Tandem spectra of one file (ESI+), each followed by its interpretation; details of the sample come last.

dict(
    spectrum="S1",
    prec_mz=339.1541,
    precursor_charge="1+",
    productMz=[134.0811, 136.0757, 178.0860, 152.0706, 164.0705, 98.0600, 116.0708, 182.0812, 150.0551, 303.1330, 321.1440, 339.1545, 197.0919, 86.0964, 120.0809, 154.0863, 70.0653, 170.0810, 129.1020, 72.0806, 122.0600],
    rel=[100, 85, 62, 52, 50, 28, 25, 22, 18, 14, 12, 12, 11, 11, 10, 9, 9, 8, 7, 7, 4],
    annotation=["C5H12NO3+", "C8H10NO+", "C10H12NO2+", "C8H10NO2+", "C9H10NO2+", "C5H8NO+", "C5H10NO2+", "C9H12NO3+", "C8H8NO2+", "C16H19N2O4+ (2 H2O lost)", "C16H21N2O5+ (H2O lost)", "C16H23N2O6+ (precursor)", "C9H13N2O3+", "C5H12N+", "C8H10N+", "C8H12NO2+", "C4H8N+", "C8H12NO3+", "C6H13N2O+", "C4H10N+", "C7H8NO+"]
)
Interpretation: Ion formula C16H23N2O6+; adduct and structure open. Likely class: Carboxylic acids and derivatives. Estimated probability 0.97. RT 157 s.

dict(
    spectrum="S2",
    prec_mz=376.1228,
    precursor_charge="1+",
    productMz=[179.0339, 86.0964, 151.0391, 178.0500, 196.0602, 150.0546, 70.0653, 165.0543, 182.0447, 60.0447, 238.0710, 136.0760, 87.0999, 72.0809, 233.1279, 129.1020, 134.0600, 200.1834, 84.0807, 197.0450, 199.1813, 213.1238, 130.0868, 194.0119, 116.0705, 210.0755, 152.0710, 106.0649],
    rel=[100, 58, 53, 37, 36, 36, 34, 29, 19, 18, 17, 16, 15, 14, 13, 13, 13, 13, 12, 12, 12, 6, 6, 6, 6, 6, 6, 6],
    annotation=["C9H7O4+", "C5H12N+", "C8H7O3+", "C9H8NO3+", "C9H10NO4+", "C8H8NO2+", "C4H8N+", "C9H9O3+", "C8H8NO4+", "C2H6NO+", "C11H12NO5+", "C8H10NO+", "", "C4H10N+", "", "", "C8H8NO+", "", "C5H10N+", "C9H9O5+", "", "", "C6H12NO2+", "", "C5H10NO2+", "C10H12NO4+", "C8H10NO2+", "C7H8N+"]
)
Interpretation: Ion formula C15H22NO10+; adduct and structure open. Estimated probability 1.00. RT 157 s.

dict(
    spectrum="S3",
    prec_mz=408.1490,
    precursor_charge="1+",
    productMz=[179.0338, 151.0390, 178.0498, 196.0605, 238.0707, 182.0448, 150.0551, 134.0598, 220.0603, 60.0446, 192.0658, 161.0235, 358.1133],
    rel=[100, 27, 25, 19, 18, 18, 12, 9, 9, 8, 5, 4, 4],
    annotation=["C9H7O4+", "C8H7O3+", "C9H8NO3+", "C9H10NO4+", "", "C8H8NO4+", "C8H8NO2+", "C8H8NO+", "C11H10NO4+", "C2H6NO+", "C10H10NO3+", "C9H5O3+", "C15H20NO9+ (CH6O2 lost)"]
)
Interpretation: Ion formula C16H26NO11+; adduct and structure open. Likely class: Organooxygen compounds. Estimated probability 0.99. RT 156 s.

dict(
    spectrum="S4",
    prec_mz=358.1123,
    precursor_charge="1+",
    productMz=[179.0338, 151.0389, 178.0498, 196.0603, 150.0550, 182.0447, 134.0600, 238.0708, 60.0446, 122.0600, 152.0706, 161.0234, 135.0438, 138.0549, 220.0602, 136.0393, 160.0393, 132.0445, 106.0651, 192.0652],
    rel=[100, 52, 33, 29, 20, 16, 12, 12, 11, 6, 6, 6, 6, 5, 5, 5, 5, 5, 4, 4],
    annotation=["C9H7O4+", "C8H7O3+", "C9H8NO3+", "C9H10NO4+", "C8H8NO2+", "C8H8NO4+", "C8H8NO+", "C11H12NO5+", "C2H6NO+", "C7H8NO+", "C8H10NO2+", "C9H5O3+", "C8H7O2+", "C7H8NO2+", "C11H10NO4+", "C7H6NO2+", "C9H6NO2+", "C8H6NO+", "C7H8N+", "C10H10NO3+"]
)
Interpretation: Ion formula C15H20NO9+; adduct and structure open. Likely class: Carboxylic acids and derivatives. Estimated probability 1.00. RT 155 s.

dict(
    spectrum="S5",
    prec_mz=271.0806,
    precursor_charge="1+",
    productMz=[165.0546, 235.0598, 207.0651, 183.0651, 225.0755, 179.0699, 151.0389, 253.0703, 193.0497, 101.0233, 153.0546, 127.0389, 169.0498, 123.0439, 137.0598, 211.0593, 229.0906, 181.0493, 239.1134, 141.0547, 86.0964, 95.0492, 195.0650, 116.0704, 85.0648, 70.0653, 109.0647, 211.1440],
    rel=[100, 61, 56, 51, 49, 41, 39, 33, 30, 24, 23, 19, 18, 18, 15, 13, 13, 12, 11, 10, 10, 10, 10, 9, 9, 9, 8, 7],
    annotation=["C9H9O3+", "C12H11O5+ (2 H2O lost)", "C11H11O4+ (CH2O2 + H2O lost)", "C9H11O4+ (C3H4O3 lost)", "C11H13O5+ (CH2O2 lost)", "C10H11O3+ (C2H4O4 lost)", "C8H7O3+", "C12H13O6+ (H2O lost)", "C10H9O4+ (C2H6O3 lost)", "C4H5O3+", "C8H9O3+", "C6H7O3+", "C8H9O4+", "C7H7O2+", "C8H9O2+", "C10H11O5+ (C2H4O2 lost)", "", "C9H9O4+ (C3H6O3 lost)", "", "C7H9O3+", "", "C6H7O+", "C10H11O4+ (C2H4O3 lost)", "", "C5H9O+", "", "C7H9O+", ""]
)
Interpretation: Likely formula C12H14O7 ([M+H]+, ion C12H15O7+). Estimated probability 0.88. RT 157 s.

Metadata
Sample origin: Gorilla gorilla
Mass spectrometer: Q Exactive
Preparation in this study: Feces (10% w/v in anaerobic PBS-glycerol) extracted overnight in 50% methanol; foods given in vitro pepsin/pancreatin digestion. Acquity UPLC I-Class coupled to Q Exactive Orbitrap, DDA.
Extract: 50% methanol
Material: feces
Method: LC-MS/MS, Q Exactive, DDA
Dataset: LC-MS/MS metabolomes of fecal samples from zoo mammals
Tags: Feces
